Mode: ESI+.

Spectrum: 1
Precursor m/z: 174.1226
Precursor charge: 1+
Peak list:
- m/z:55.0294; height:66; ion:C2H3N2+
- m/z:58.0293; height:40; ion:C2H4NO+
- m/z:58.0648; height:100; ion:C3H8N+
- m/z:59.0739; height:20
- m/z:60.0798; height:24; ion:C3H10N+
- m/z:63.0224; height:8; ion:C5H3+
- m/z:71.0593; height:22; ion:C3H7N2+
- m/z:72.0564; height:29
- m/z:87.0409; height:8
- m/z:98.8978; height:9
- m/z:100.0486; height:8
- m/z:108.0396; height:9
- m/z:115.0536; height:16
- m/z:163.0973; height:13
Assignment: The ion is C7H16N3O2+. Likely class: Carboxylic acids and derivatives. Elutes at 43 s.

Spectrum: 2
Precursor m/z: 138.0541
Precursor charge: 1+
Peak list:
- m/z:51.0228; height:28; ion:C4H3+
- m/z:52.0296; height:11
- m/z:53.0391; height:28; ion:C4H5+
- m/z:58.9510; height:4
- m/z:60.9508; height:27
- m/z:60.9855; height:5
- m/z:61.9510; height:4
- m/z:62.9805; height:4
- m/z:65.0397; height:16; ion:C5H5+
- m/z:66.0324; height:5; ion:C4H4N+
- m/z:68.0485; height:6; ion:C4H6N+
- m/z:78.0339; height:100; ion:C5H4N+
- m/z:79.0424; height:24
- m/z:80.0512; height:3
- m/z:81.0500; height:4
- m/z:92.0486; height:3
- m/z:93.0586; height:12
- m/z:94.0640; height:6; ion:C6H8N+
Assignment: The ion is C7H8NO2+. Likely class: Pyridines and derivatives. Elutes at 19 s.

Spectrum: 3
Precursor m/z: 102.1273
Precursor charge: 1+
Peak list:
- m/z:51.0211; height:42
- m/z:58.0650; height:100; ion:C3H8N+
- m/z:62.0125; height:12
- m/z:77.0344; height:5
Assignment: C6H16N+; most likely C6H15N as [M+H]+. No structure assigned. Likely class: Organonitrogen compounds. Elutes at 279 s.
Possible structures for C6H15N [M+H]+ (probability): Triethylamine, CCN(CC)CC, p=0.38; 1,3-Dimethylbutylamine, CC(C)CC(C)N, p=0.10; Dipropylamine, CCCNCCC, p=0.10; N,N-dimethylbutylamine, CCCCN(C)C, p=0.07; hexylamine, CCCCCCN, p=0.05; not listed, p=0.30

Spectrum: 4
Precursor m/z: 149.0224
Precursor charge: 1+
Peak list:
- m/z:51.0220; height:10; ion:C4H3+
- m/z:55.0539; height:10
- m/z:62.0139; height:5
- m/z:62.9742; height:4
- m/z:65.0390; height:100; ion:C5H5+
- m/z:66.0409; height:11
- m/z:67.0344; height:3
- m/z:67.0461; height:3
- m/z:67.0553; height:3
- m/z:77.0390; height:7; ion:C6H5+
- m/z:79.0535; height:11
Assignment: The ion is C8H5O3+. Elutes at 273 s.

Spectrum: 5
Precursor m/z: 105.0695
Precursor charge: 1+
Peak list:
- m/z:50.0146; height:10
- m/z:51.0219; height:100; ion:C4H3+
- m/z:52.0225; height:3
- m/z:77.0376; height:20; ion:C6H5+
- m/z:78.0410; height:2
- m/z:79.0567; height:2
Assignment: The ion is C8H9+. Elutes at 37 s.

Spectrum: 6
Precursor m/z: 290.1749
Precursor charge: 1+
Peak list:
- m/z:55.0534; height:42; ion:C4H7+
- m/z:67.0542; height:76; ion:C5H7+
- m/z:77.0375; height:55; ion:C6H5+
- m/z:79.0555; height:62; ion:C6H7+
- m/z:80.0481; height:32; ion:C5H6N+
- m/z:81.0708; height:95; ion:C6H9+
- m/z:93.0698; height:44; ion:C7H9+
- m/z:95.0825; height:32
- m/z:96.0444; height:25; ion:C5H6NO+
- m/z:96.0867; height:26
- m/z:97.0269; height:60; ion:C5H5O2+
- m/z:105.0684; height:44; ion:C8H9+
- m/z:107.0845; height:53; ion:C8H11+
- m/z:108.0419; height:70
- m/z:121.0979; height:35
- m/z:122.0602; height:100; ion:C7H8NO+
- m/z:123.1162; height:40; ion:C9H15+
- m/z:133.0965; height:28
Assignment: Best ion formula, uncertain: C17H24NO3+. Elutes at 231 s.

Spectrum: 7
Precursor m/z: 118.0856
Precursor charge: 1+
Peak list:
- m/z:51.0214; height:12; ion:C4H3+
- m/z:52.0297; height:5
- m/z:56.9624; height:4
- m/z:58.0277; height:4
- m/z:58.0642; height:100; ion:C3H8N+
- m/z:59.0476; height:2
- m/z:59.0669; height:10
- m/z:62.9843; height:3
- m/z:63.0234; height:7
- m/z:63.9243; height:3
- m/z:65.0373; height:11; ion:C5H5+
- m/z:67.0284; height:15
- m/z:72.9350; height:3
- m/z:74.9183; height:3
- m/z:77.0378; height:18
- m/z:78.0461; height:3
- m/z:91.0560; height:3
- m/z:94.0398; height:5
Assignment: The ion is C5H12NO2+. Elutes at 89 s.

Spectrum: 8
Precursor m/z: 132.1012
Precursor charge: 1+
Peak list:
- m/z:51.0227; height:2
- m/z:58.0658; height:100; ion:C3H8N+
- m/z:59.0709; height:7
- m/z:60.0792; height:8; ion:C3H10N+
- m/z:62.0134; height:5
- m/z:62.9266; height:5
- m/z:65.0392; height:5; ion:C5H5+
- m/z:73.0291; height:13; ion:C3H5O2+
- m/z:77.0354; height:2
- m/z:89.0418; height:5
Assignment: The ion is C6H14NO2+. Elutes at 310 s.
Possible structures (probability): Beta-alanine betaine, C[N+](C)(C)CCC(=O)[O-] as [M]+, p=0.26; Alanine betaine, CC(C(=O)[O-])[N+](C)(C)C as [M+H]+, p=0.06; (3-hydroxy-2-oxopropyl)-trimethylazanium, C[N+](C)(C)CC(=O)CO as [M]+, p=0.06; (2-methoxy-2-oxoethyl)-trimethylazanium, COC(=O)C[N+](C)(C)C as [M]+, p=0.04; not listed, p=0.58

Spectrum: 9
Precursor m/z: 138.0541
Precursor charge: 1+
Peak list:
- m/z:51.0238; height:39; ion:C4H3+
- m/z:51.9391; height:26
- m/z:52.0319; height:41
- m/z:53.0385; height:11; ion:C4H5+
- m/z:55.9357; height:33
- m/z:65.0388; height:55; ion:C5H5+
- m/z:66.0474; height:35
- m/z:67.0419; height:13
- m/z:68.0474; height:10
- m/z:72.9346; height:20
- m/z:78.0330; height:100; ion:C5H4N+
- m/z:79.0405; height:57
- m/z:80.0501; height:19; ion:C5H6N+
- m/z:81.9381; height:30
- m/z:92.0503; height:32; ion:C6H6N+
- m/z:93.0583; height:30
- m/z:94.0649; height:52; ion:C6H8N+
- m/z:95.0565; height:16
Assignment: The ion is C7H8NO2+. Likely class: Pyridines and derivatives. Elutes at 5 s.

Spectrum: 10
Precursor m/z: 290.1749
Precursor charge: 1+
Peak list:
- m/z:67.0530; height:24; ion:C5H7+
- m/z:68.0491; height:21; ion:C4H6N+
- m/z:77.0378; height:31; ion:C6H5+
- m/z:79.0540; height:53; ion:C6H7+
- m/z:80.0536; height:19
- m/z:81.0695; height:97; ion:C6H9+
- m/z:91.0535; height:52; ion:C7H7+
- m/z:93.0689; height:46; ion:C7H9+
- m/z:94.0657; height:51; ion:C6H8N+
- m/z:95.0821; height:32
- m/z:96.0792; height:17; ion:C6H10N+
- m/z:97.0286; height:21; ion:C5H5O2+
- m/z:108.0430; height:46; ion:C6H6NO+
- m/z:122.0599; height:100; ion:C7H8NO+
- m/z:123.1165; height:48; ion:C9H15+
- m/z:133.1041; height:21
- m/z:135.1153; height:52; ion:C10H15+
- m/z:244.1697; height:17; ion:C16H22NO+
Assignment: Best ion formula, uncertain: C17H24NO3+. Elutes at 234 s.

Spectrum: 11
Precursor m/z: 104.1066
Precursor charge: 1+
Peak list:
- m/z:51.0242; height:4
- m/z:55.9324; height:11
- m/z:58.0650; height:100; ion:C3H8N+
- m/z:59.0717; height:10
- m/z:62.9880; height:7
- m/z:77.0378; height:4
- m/z:78.0427; height:5
Assignment: The ion is C5H14NO+. Likely class: Organonitrogen compounds. Elutes at 22 s.

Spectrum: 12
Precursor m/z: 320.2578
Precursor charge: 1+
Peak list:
- m/z:55.0542; height:100; ion:C4H7+
- m/z:57.0707; height:74; ion:C4H9+
- m/z:67.0542; height:60; ion:C5H7+
- m/z:69.0696; height:69; ion:C5H9+
- m/z:81.0706; height:95; ion:C6H9+
- m/z:83.0860; height:54; ion:C6H11+
- m/z:91.0551; height:71; ion:C7H7+
- m/z:93.0692; height:88; ion:C7H9+
- m/z:95.0827; height:58
- m/z:105.0706; height:90; ion:C8H9+
- m/z:107.0834; height:66
- m/z:109.1019; height:41; ion:C8H13+
- m/z:110.0598; height:87; ion:C6H8NO+
- m/z:119.0849; height:62; ion:C9H11+
- m/z:121.0997; height:62; ion:C9H13+
- m/z:133.1001; height:75; ion:C10H13+
- m/z:145.1002; height:74; ion:C11H13+
- m/z:173.0950; height:45; ion:C12H13O+
Assignment: The ion is C20H34NO2+. Elutes at 232 s.

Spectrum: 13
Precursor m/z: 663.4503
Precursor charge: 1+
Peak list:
- m/z:57.0336; height:6; ion:C3H5O+
- m/z:57.0702; height:34; ion:C4H9+
- m/z:59.0497; height:28; ion:C3H7O+
- m/z:67.0532; height:8; ion:C5H7+
- m/z:69.0715; height:10
- m/z:87.0445; height:21
- m/z:94.0643; height:10
- m/z:283.2515; height:5
- m/z:383.1420; height:22; ion:C22H24O4P+
- m/z:384.1406; height:8
- m/z:439.2038; height:33; ion:C26H32O4P+
- m/z:440.2072; height:19
- m/z:464.3254; height:5
- m/z:495.2654; height:100; ion:C30H40O4P+
- m/z:496.2701; height:61
- m/z:497.2758; height:13
- m/z:551.3232; height:23; ion:C34H48O4P+
- m/z:552.3248; height:10
Assignment: C42H64O4P+; most likely C42H63O4P as [M+H]+. No structure assigned. Elutes at 320 s.
Possible structures for C42H63O4P [M+H]+ (probability): Tris(2,4-di-tert-butylphenyl)phosphate, CC(C)(C)c1ccc(OP(=O)(Oc2ccc(C(C)(C)C)cc2C(C)(C)C)Oc2ccc(C(C)(C)C)cc2C(C)(C)C)c(C(C)(C)C)c1, p=0.30; tris(2,6-ditert-butylphenyl) phosphate, CC(C)(C)c1cccc(C(C)(C)C)c1OP(=O)(Oc1c(C(C)(C)C)cccc1C(C)(C)C)Oc1c(C(C)(C)C)cccc1C(C)(C)C, p=0.07; tris(2,3-ditert-butylphenyl) phosphate, CC(C)(C)c1cccc(OP(=O)(Oc2cccc(C(C)(C)C)c2C(C)(C)C)Oc2cccc(C(C)(C)C)c2C(C)(C)C)c1C(C)(C)C, p=0.06; tris(3,4-ditert-butylphenyl) phosphate, CC(C)(C)c1ccc(OP(=O)(Oc2ccc(C(C)(C)C)c(C(C)(C)C)c2)Oc2ccc(C(C)(C)C)c(C(C)(C)C)c2)cc1C(C)(C)C, p=0.06; tris(3,5-ditert-butylphenyl) phosphate, CC(C)(C)c1cc(OP(=O)(Oc2cc(C(C)(C)C)cc(C(C)(C)C)c2)Oc2cc(C(C)(C)C)cc(C(C)(C)C)c2)cc(C(C)(C)C)c1, p=0.05; not listed, p=0.46

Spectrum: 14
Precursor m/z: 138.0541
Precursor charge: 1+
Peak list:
- m/z:51.0223; height:62; ion:C4H3+
- m/z:52.0152; height:4
- m/z:52.0286; height:17
- m/z:53.0373; height:26; ion:C4H5+
- m/z:59.9528; height:11
- m/z:60.9520; height:14
- m/z:60.9853; height:12
- m/z:61.0096; height:9
- m/z:66.0328; height:7; ion:C4H4N+
- m/z:68.0462; height:5
- m/z:78.0340; height:100; ion:C5H4N+
- m/z:78.9517; height:5
- m/z:79.0413; height:25
- m/z:92.0494; height:8; ion:C6H6N+
- m/z:93.0560; height:13
- m/z:95.0677; height:6
- m/z:109.0429; height:6
- m/z:121.0372; height:6
Assignment: The ion is C7H8NO2+. Likely class: Pyridines and derivatives. Elutes at 19 s.

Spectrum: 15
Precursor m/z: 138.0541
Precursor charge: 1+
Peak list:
- m/z:51.0215; height:12; ion:C4H3+
- m/z:52.0295; height:9
- m/z:53.0377; height:9; ion:C4H5+
- m/z:55.9348; height:83
- m/z:57.9335; height:15
- m/z:65.0378; height:100; ion:C5H5+
- m/z:66.0470; height:10
- m/z:67.0419; height:8
- m/z:67.0547; height:10; ion:C5H7+
- m/z:68.9413; height:9
- m/z:77.0252; height:15
- m/z:78.0340; height:40; ion:C5H4N+
- m/z:79.0416; height:34
- m/z:80.0472; height:8
- m/z:81.9364; height:21
- m/z:92.0481; height:27; ion:C6H6N+
- m/z:93.0570; height:9
- m/z:94.0649; height:44; ion:C6H8N+
Assignment: The ion is C7H8NO2+. Likely class: Pyridines and derivatives. Elutes at 12 s.

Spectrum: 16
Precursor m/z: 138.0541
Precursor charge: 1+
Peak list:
- m/z:51.0257; height:28
- m/z:52.9477; height:20
- m/z:53.0384; height:41; ion:C4H5+
- m/z:55.9344; height:79
- m/z:57.9330; height:7
- m/z:60.9862; height:35
- m/z:65.0384; height:100; ion:C5H5+
- m/z:66.0327; height:34; ion:C4H4N+
- m/z:66.0463; height:33
- m/z:68.0570; height:7
- m/z:72.9373; height:11
- m/z:78.0346; height:34; ion:C5H4N+
- m/z:79.0411; height:14
- m/z:81.9375; height:11
- m/z:92.0485; height:28; ion:C6H6N+
- m/z:93.0578; height:14
- m/z:94.0669; height:13
- m/z:127.0525; height:8
Assignment: The ion is C7H8NO2+. Likely class: Pyridines and derivatives. Elutes at 10 s.

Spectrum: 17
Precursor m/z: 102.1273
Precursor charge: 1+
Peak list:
- m/z:50.0178; height:11
- m/z:51.0227; height:25
- m/z:53.0380; height:9
- m/z:58.0654; height:100; ion:C3H8N+
- m/z:77.0378; height:11
Assignment: C6H16N+; most likely C6H15N as [M+H]+. No structure assigned. Likely class: Organonitrogen compounds. Elutes at 270 s.
Possible structures for C6H15N [M+H]+ (probability): Triethylamine, CCN(CC)CC, p=0.38; 1,3-Dimethylbutylamine, CC(C)CC(C)N, p=0.11; Dipropylamine, CCCNCCC, p=0.10; N,N-dimethylbutylamine, CCCCN(C)C, p=0.07; not listed, p=0.34

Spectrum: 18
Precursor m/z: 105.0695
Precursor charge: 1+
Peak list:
- m/z:50.0138; height:3
- m/z:51.0225; height:100; ion:C4H3+
- m/z:52.0241; height:5
- m/z:53.0324; height:5
- m/z:66.0463; height:11
- m/z:74.0118; height:6
- m/z:77.0370; height:51; ion:C6H5+
Assignment: The ion is C8H9+. Elutes at 39 s.

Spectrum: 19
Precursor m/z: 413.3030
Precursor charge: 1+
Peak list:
- m/z:55.0541; height:26; ion:C4H7+
- m/z:67.0567; height:23
- m/z:69.0709; height:60; ion:C5H9+
- m/z:79.0545; height:23; ion:C6H7+
- m/z:81.0721; height:74
- m/z:83.0483; height:23; ion:C5H7O+
- m/z:91.0545; height:23; ion:C7H7+
- m/z:93.0725; height:26
- m/z:95.0852; height:100; ion:C7H11+
- m/z:97.1022; height:52; ion:C7H13+
- m/z:105.0676; height:31
- m/z:107.0874; height:42
- m/z:109.1015; height:49; ion:C8H13+
- m/z:119.0857; height:24; ion:C9H11+
- m/z:121.1005; height:37; ion:C9H13+
- m/z:123.1153; height:27; ion:C9H15+
- m/z:161.0939; height:36
- m/z:392.9612; height:29
Assignment: The ion is C27H41O3+. Elutes at 266 s.
Possible structures for C27H40O3 [M+H]+ (probability): Testosterone cypionate, CC12CCC(=O)C=C1CCC1C2CCC2(C)C(OC(=O)CCC3CCCC3)CCC12, p=0.10; not listed, p=0.90

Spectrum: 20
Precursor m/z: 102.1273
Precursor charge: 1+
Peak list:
- m/z:51.0222; height:39
- m/z:58.0638; height:100; ion:C3H8N+
- m/z:59.8989; height:3
- m/z:74.9255; height:5
- m/z:79.0548; height:17
Assignment: C6H16N+; most likely C6H15N as [M+H]+. No structure assigned. Likely class: Organonitrogen compounds. Elutes at 277 s.
Possible structures for C6H15N [M+H]+ (probability): Triethylamine, CCN(CC)CC, p=0.38; 1,3-Dimethylbutylamine, CC(C)CC(C)N, p=0.10; Dipropylamine, CCCNCCC, p=0.10; N,N-dimethylbutylamine, CCCCN(C)C, p=0.08; not listed, p=0.34

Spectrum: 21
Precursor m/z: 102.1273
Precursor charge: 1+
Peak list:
- m/z:51.0233; height:50
- m/z:58.0651; height:100; ion:C3H8N+
- m/z:65.0385; height:4
- m/z:74.0127; height:17
- m/z:77.0470; height:16
- m/z:90.0426; height:14
Assignment: C6H16N+; most likely C6H15N as [M+H]+. No structure assigned. Likely class: Organonitrogen compounds. Elutes at 259 s.
Possible structures for C6H15N [M+H]+ (probability): Triethylamine, CCN(CC)CC, p=0.43; 1,3-Dimethylbutylamine, CC(C)CC(C)N, p=0.09; N,N-dimethylbutylamine, CCCCN(C)C, p=0.06; not listed, p=0.42

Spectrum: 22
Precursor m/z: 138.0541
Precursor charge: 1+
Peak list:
- m/z:51.0227; height:20; ion:C4H3+
- m/z:52.0300; height:33
- m/z:53.0389; height:39; ion:C4H5+
- m/z:55.9349; height:80
- m/z:60.9870; height:29
- m/z:65.0370; height:100; ion:C5H5+
- m/z:66.0485; height:26
- m/z:67.0417; height:20
- m/z:67.0520; height:16
- m/z:68.0482; height:27; ion:C4H6N+
- m/z:78.0340; height:59; ion:C5H4N+
- m/z:79.0308; height:17
- m/z:79.0397; height:26
- m/z:80.0479; height:24; ion:C5H6N+
- m/z:81.9366; height:17
- m/z:92.0498; height:28; ion:C6H6N+
- m/z:93.0540; height:37
- m/z:94.0647; height:44; ion:C6H8N+
Assignment: The ion is C7H8NO2+. Likely class: Pyridines and derivatives. Elutes at 3 s.

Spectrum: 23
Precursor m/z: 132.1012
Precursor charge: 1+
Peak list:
- m/z:51.0220; height:9; ion:C4H3+
- m/z:53.0385; height:3
- m/z:53.9383; height:5
- m/z:55.0561; height:3
- m/z:55.9352; height:7
- m/z:56.9417; height:13
- m/z:56.9630; height:4
- m/z:58.0645; height:100; ion:C3H8N+
- m/z:59.0713; height:8
- m/z:65.0374; height:5; ion:C5H5+
- m/z:71.9297; height:2
- m/z:72.9336; height:3
- m/z:77.0382; height:17
- m/z:91.0552; height:8
- m/z:105.0716; height:3
- m/z:121.0780; height:5
- m/z:130.0621; height:6
Assignment: The ion is C6H14NO2+. Likely class: Carboxylic acids and derivatives. Elutes at 85 s.

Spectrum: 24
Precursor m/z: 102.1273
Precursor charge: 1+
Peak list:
- m/z:51.0208; height:9
- m/z:53.0361; height:21
- m/z:58.0664; height:100; ion:C3H8N+
- m/z:74.0997; height:13
- m/z:74.9204; height:4
Assignment: C6H16N+; most likely C6H15N as [M+H]+. No structure assigned. Likely class: Organonitrogen compounds. Elutes at 286 s.
Possible structures for C6H15N [M+H]+ (probability): Triethylamine, CCN(CC)CC, p=0.38; hexylamine, CCCCCCN, p=0.13; 1,3-Dimethylbutylamine, CC(C)CC(C)N, p=0.07; N,N-dimethylbutylamine, CCCCN(C)C, p=0.06; not listed, p=0.36

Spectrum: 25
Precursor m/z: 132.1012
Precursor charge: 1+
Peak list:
- m/z:51.0224; height:5; ion:C4H3+
- m/z:53.0386; height:6; ion:C4H5+
- m/z:55.9333; height:15
- m/z:56.9441; height:9
- m/z:58.0658; height:100; ion:C3H8N+
- m/z:59.0727; height:19
- m/z:60.0779; height:4
- m/z:62.0170; height:5
- m/z:63.9990; height:9
- m/z:65.0154; height:4
- m/z:65.0429; height:4
- m/z:69.9501; height:6
- m/z:72.9382; height:16
- m/z:77.0377; height:14
- m/z:89.0372; height:5
- m/z:91.0538; height:20
- m/z:103.0524; height:6
- m/z:107.0715; height:5
Assignment: The ion is C6H14NO2+. Likely class: Carboxylic acids and derivatives. Elutes at 77 s.

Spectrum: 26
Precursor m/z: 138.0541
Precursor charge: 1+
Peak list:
- m/z:51.0229; height:34; ion:C4H3+
- m/z:52.0305; height:7
- m/z:53.0380; height:10; ion:C4H5+
- m/z:54.0416; height:3
- m/z:60.9498; height:31
- m/z:62.9461; height:8
- m/z:65.0388; height:19; ion:C5H5+
- m/z:66.0427; height:8
- m/z:67.0472; height:3
- m/z:77.0369; height:19
- m/z:78.0340; height:100; ion:C5H4N+
- m/z:79.0426; height:33
- m/z:80.0492; height:7; ion:C5H6N+
- m/z:92.0471; height:5
- m/z:93.0583; height:14
- m/z:94.0652; height:17; ion:C6H8N+
- m/z:120.0343; height:9
Assignment: The ion is C7H8NO2+. Likely class: Pyridines and derivatives. Elutes at 18 s.

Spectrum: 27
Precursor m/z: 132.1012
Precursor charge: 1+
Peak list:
- m/z:58.0652; height:100; ion:C3H8N+
- m/z:59.0696; height:12
- m/z:60.0800; height:11; ion:C3H10N+
- m/z:62.9281; height:18
- m/z:64.9283; height:9
- m/z:73.0284; height:15; ion:C3H5O2+
- m/z:78.0469; height:9
Assignment: The ion is C6H14NO2+. Elutes at 321 s.
Possible structures (probability): Beta-alanine betaine, C[N+](C)(C)CCC(=O)[O-] as [M]+, p=0.26; Alanine betaine, CC(C(=O)[O-])[N+](C)(C)C as [M+H]+, p=0.06; (3-hydroxy-2-oxopropyl)-trimethylazanium, C[N+](C)(C)CC(=O)CO as [M]+, p=0.06; (2-methoxy-2-oxoethyl)-trimethylazanium, COC(=O)C[N+](C)(C)C as [M]+, p=0.04; not listed, p=0.58

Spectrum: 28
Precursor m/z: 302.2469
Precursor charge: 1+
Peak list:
- m/z:57.0696; height:8; ion:C4H9+
- m/z:67.0536; height:8; ion:C5H7+
- m/z:69.0701; height:12; ion:C5H9+
- m/z:71.0853; height:7; ion:C5H11+
- m/z:81.0692; height:38; ion:C6H9+
- m/z:93.0681; height:5
- m/z:95.0850; height:14; ion:C7H11+
- m/z:96.0436; height:15; ion:C5H6NO+
- m/z:97.0444; height:8
- m/z:105.0702; height:6; ion:C8H9+
- m/z:110.0601; height:100; ion:C6H8NO+
- m/z:123.1171; height:15; ion:C9H15+
- m/z:124.0746; height:13; ion:C7H10NO+
- m/z:131.0839; height:6; ion:C10H11+
- m/z:144.0905; height:6
- m/z:154.1228; height:6; ion:C9H16NO+
- m/z:166.1194; height:12
- m/z:172.1140; height:7
Assignment: The ion is C20H32NO+. Another ion of the same compound would help confirm this. Elutes at 230 s.

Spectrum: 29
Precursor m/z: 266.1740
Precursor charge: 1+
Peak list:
- m/z:55.0553; height:100; ion:C4H7+
- m/z:56.0495; height:40; ion:C3H6N+
- m/z:68.0476; height:51
- m/z:69.0691; height:36; ion:C5H9+
- m/z:81.0687; height:74; ion:C6H9+
- m/z:83.0485; height:47; ion:C5H7O+
- m/z:84.0434; height:37; ion:C4H6NO+
- m/z:91.0562; height:51
- m/z:95.0832; height:46
- m/z:105.0691; height:55; ion:C8H9+
- m/z:107.0839; height:45; ion:C8H11+
- m/z:117.0671; height:33
- m/z:119.0864; height:45; ion:C9H11+
- m/z:124.0806; height:43
- m/z:130.0657; height:51; ion:C9H8N+
- m/z:135.1160; height:38; ion:C10H15+
- m/z:146.0686; height:63
- m/z:178.1557; height:47
Assignment: The ion is C15H24NO3+. Elutes at 82 s.

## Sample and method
Species named by the depositors: Marine sponges, algae and tunicates
Study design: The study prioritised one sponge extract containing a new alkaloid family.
This injection: method: UPLC-QTOF MS/MS, Agilent 6545; material: marine sponge n-BuOH extract; extract: n-BuOH partition of EtOH extract
Data set: Marine Specimens Lab
MassIVE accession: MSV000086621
